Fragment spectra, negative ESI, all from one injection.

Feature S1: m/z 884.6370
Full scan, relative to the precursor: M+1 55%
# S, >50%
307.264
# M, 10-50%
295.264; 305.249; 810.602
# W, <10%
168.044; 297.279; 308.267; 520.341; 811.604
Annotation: Main product ions: 810.602 C46H85NO8P-, 520.341 C26H51NO7P-, 307.264 C20H35O2-, 305.249 C20H33O2-, 297.279 C19H37O2-, 295.264 C19H35O2-. [M+CH3COO]- of PC 19:1_20:2, C47H88NO8P (rule-based lipid annotation). Chain lengths come from the fragments; sn-positions and double-bond positions are open. Elutes at 15.2 min. Collision energy 30.

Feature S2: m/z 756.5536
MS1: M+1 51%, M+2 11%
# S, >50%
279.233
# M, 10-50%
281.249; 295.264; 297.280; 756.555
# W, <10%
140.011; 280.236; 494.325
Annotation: phosphatidylethanolamine; PE 37:2; C42H80NO8P; [M-H]-. Sum composition; the individual chains are not resolved. Elutes at 15.2 min. Collision energy 30.

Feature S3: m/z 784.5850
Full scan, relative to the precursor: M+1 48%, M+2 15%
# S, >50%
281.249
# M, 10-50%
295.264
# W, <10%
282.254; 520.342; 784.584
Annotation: Ion C44H83NO8P-, likely [M-H]- of C44H84NO8P; structure open. Class: Glycerophospholipids. Elutes at 15.2 min. Collision energy 30.

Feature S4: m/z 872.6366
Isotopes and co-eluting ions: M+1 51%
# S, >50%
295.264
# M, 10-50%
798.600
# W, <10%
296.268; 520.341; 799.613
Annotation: Fragments are those of a phosphatidylcholine. Mass fits PC 19:1_19:1, C46H88NO8P, as [M+CH3COO]-. Elutes at 15.2 min. Collision energy 30.

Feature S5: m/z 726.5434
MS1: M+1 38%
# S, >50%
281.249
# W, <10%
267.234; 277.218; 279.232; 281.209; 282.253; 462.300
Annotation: Assigned ions: 462.300 C23H45NO6P-, 281.249 C18H33O2-, 277.218 C18H29O2-. [M-H]- of PE O-36:3, C41H78NO7P. Elutes at 15.2 min. Collision energy 30.

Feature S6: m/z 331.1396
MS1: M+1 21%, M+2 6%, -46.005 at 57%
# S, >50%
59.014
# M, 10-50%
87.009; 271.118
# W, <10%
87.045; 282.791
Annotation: Assigned ions: 271.118 C13H19O6-, 87.009 C3H3O3-, 59.014 C2H3O2-. The ion is C15H23O8-. Elutes at 15.2 min. Collision energy 30.

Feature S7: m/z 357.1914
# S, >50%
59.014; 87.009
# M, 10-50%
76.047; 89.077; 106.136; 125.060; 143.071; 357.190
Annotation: The ion is C18H29O7-. Elutes at 15.2 min. Collision energy 30.

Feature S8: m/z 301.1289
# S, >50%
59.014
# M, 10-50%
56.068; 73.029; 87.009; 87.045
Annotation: The ion is C14H21O7-. Elutes at 15.2 min. Collision energy 30.

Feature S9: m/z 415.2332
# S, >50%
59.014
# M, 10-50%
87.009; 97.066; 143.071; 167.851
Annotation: Fragment formulas: 143.071 C7H11O3-, 97.066 C6H9O-, 87.009 C3H3O3-, 59.014 C2H3O2-. The ion is C21H35O8-. Elutes at 15.2 min. Collision energy 30.

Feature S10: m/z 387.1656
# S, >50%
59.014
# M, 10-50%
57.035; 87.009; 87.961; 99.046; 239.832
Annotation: Assigned ions: 99.046 C5H7O2-, 87.009 C3H3O3-, 59.014 C2H3O2-. The ion is C18H27O9-. Elutes at 15.2 min. Collision energy 30.

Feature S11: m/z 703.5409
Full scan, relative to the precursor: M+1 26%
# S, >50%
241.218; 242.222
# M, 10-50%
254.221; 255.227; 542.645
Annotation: Not annotated. Elutes at 15.2 min. Collision energy 30.

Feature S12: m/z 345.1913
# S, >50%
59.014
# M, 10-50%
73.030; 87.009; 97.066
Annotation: The ion is C17H29O7-. Elutes at 15.2 min. Collision energy 30.

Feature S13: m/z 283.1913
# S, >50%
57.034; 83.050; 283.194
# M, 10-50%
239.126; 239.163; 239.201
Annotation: The ion is C16H27O4-. Elutes at 15.2 min. Collision energy 30.
Chance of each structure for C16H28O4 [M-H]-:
Koninginin A, CCCCCCC1OC23OC1CCC2C(O)CCC3O 28%
1-(2-carboxyethyl)cyclododecane-1-carboxylic acid, O=C(O)CCC1(C(=O)O)CCCCCCCCCCC1 4%
something else 68%

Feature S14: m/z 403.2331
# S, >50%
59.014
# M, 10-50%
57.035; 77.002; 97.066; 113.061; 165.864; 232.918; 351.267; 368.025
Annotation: Fragments: 113.061 C6H9O2-, 97.066 C6H9O-, 59.014 C2H3O2-, 57.035 C3H5O-. The ion is C20H35O8-. Elutes at 15.2 min. Collision energy 30.

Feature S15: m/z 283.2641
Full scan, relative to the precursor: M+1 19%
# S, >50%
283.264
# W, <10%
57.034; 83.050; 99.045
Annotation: The ion is C18H35O2-. Possibly formed in the source. Elutes at 15.2 min. Collision energy 30.

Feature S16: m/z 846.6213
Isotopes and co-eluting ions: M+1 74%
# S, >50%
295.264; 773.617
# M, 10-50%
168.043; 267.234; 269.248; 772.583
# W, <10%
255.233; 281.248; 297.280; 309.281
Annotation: PC 17:0_19:1, C44H86NO8P, [M+CH3COO]-; phosphatidylcholine by its class-specific fragments. Double-bond positions are not determined. Elutes at 15.2 min. Collision energy 30.

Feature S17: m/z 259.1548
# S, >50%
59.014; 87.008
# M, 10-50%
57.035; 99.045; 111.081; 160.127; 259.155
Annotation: The ion is C13H23O5-. Elutes at 15.2 min. Collision energy 30.

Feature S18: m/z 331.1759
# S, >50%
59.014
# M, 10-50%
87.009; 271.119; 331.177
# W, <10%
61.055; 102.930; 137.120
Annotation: Assigned ions: 271.119 C13H19O6-, 59.014 C2H3O2-. The ion is C16H27O7-. Elutes at 15.2 min. Collision energy 30.

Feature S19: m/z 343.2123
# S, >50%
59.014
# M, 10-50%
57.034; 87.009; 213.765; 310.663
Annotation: The ion is C18H31O6-. Elutes at 15.2 min. Collision energy 30.

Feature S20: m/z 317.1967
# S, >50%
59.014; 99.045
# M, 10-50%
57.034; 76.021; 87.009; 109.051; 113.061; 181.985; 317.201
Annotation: Fragment formulas: 99.045 C5H7O2-, 87.009 C3H3O3-, 59.014 C2H3O2-, 57.034 C3H5O-. The ion is C16H29O6-. Elutes at 15.2 min. Collision energy 30.

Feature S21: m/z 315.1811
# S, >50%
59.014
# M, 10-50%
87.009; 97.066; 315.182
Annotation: The ion is C16H27O6-. Elutes at 15.2 min. Collision energy 30.

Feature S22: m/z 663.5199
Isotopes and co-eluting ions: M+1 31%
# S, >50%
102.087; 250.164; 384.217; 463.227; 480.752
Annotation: No confident match or formula. Elutes at 15.2 min. Collision energy 30.

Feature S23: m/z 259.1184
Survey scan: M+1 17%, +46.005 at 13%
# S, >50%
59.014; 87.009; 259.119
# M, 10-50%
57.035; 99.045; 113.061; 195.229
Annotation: Fragment formulas: 87.009 C3H3O3-, 59.014 C2H3O2-. The ion is C12H19O6-. Possibly formed in the source. Elutes at 15.2 min. Collision energy 30.

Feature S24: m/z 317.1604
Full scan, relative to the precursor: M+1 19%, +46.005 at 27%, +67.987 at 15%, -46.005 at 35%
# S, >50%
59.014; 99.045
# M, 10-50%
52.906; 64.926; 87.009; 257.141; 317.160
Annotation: Fragments: 99.045 C5H7O2-, 87.009 C3H3O3-, 59.014 C2H3O2-. The ion is C15H25O7-. Elutes at 15.2 min. Collision energy 30.

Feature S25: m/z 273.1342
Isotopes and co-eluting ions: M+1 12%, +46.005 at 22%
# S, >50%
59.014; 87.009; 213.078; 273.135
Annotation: Fragment formulas: 87.009 C3H3O3-, 59.014 C2H3O2-. The ion is C13H21O6-. Elutes at 15.2 min. Collision energy 30.

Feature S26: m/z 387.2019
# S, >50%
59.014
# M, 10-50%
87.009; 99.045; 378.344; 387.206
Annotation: Fragment formulas: 99.045 C5H7O2-, 87.009 C3H3O3-, 59.014 C2H3O2-. The ion is C19H31O8-. Elutes at 15.2 min. Collision energy 30.

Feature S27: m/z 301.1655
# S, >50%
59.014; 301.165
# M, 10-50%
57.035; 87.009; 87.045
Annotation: The ion is C15H25O6-. Elutes at 15.2 min. Collision energy 30.

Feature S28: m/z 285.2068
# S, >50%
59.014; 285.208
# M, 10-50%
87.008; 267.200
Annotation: The ion is C16H29O4-. Elutes at 15.2 min. Collision energy 30.

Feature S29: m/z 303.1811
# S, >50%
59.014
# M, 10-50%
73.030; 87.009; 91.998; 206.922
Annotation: The ion is C15H27O6-. Elutes at 15.2 min. Collision energy 30.

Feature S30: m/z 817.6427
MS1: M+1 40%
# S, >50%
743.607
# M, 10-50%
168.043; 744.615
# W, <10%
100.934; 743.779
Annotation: [M+CH3COO]- of SM 38:1;O2, C43H87N2O6P. Elutes at 15.2 min. Collision energy 30.

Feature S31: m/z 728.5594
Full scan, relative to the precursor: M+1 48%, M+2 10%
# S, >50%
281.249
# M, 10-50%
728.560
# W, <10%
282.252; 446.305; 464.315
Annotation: Ion C41H79NO7P-, likely [M-H]- of C41H80NO7P; structure open. Elutes at 15.2 min. Collision energy 30.

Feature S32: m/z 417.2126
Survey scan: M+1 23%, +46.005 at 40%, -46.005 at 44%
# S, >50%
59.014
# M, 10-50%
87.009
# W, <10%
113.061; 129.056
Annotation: Fragments: 129.056 C6H9O3-, 87.009 C3H3O3-, 59.014 C2H3O2-. The ion is C20H33O9-. Elutes at 15.2 min. Collision energy 30.

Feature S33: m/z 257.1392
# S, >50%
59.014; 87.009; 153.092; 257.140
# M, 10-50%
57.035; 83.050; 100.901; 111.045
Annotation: Main product ions: 153.092 C9H13O2-, 87.009 C3H3O3-, 59.014 C2H3O2-. The ion is C13H21O5-. Elutes at 15.2 min. Collision energy 30.

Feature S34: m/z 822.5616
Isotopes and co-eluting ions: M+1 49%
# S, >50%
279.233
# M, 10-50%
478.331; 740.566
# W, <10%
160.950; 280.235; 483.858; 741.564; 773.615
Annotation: No annotation. Elutes at 15.2 min. Collision energy 30.

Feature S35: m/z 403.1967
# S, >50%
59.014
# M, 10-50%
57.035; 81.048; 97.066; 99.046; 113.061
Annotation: The ion is C19H31O9-. Elutes at 15.2 min. Collision energy 30.

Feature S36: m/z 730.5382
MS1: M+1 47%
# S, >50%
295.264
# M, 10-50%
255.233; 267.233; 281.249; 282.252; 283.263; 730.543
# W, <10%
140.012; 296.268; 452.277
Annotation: phosphatidylethanolamine; PE 35:1; C40H78NO8P; [M-H]-. Only the total of carbons and double bonds is known. Elutes at 15.3 min. Collision energy 30.

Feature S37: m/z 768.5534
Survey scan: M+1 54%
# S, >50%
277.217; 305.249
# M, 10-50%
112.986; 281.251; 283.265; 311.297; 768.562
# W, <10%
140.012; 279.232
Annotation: Fragments: 305.249 C20H33O2-, 277.217 C18H29O2-, 140.012 C2H7NO4P-. Fragments are those of a phosphatidylethanolamine. Mass fits PE 38:3, C43H80NO8P, as [M-H]-. Sum composition; the individual chains are not resolved. Elutes at 15.3 min. Collision energy 30.

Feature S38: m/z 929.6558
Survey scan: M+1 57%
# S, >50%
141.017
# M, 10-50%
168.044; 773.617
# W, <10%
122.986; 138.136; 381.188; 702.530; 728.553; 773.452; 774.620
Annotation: Unassigned. Elutes at 15.3 min. Collision energy 30.

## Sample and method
Organism: Caenorhabditis elegans
Mass spectrometer: Thermo Orbitrap ID-X Tribrid
Preparation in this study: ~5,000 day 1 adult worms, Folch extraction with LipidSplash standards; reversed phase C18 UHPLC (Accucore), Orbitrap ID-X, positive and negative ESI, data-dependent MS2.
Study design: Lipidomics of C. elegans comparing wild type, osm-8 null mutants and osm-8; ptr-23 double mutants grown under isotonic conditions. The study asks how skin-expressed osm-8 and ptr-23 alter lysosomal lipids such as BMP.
Genotype: wild type
Time: day 1 adult
Material: whole worms (day 1 adults)
Method: negative mode lipidomics, C18
Medium: NGM plates with OP50, 51 mM NaCl
Project: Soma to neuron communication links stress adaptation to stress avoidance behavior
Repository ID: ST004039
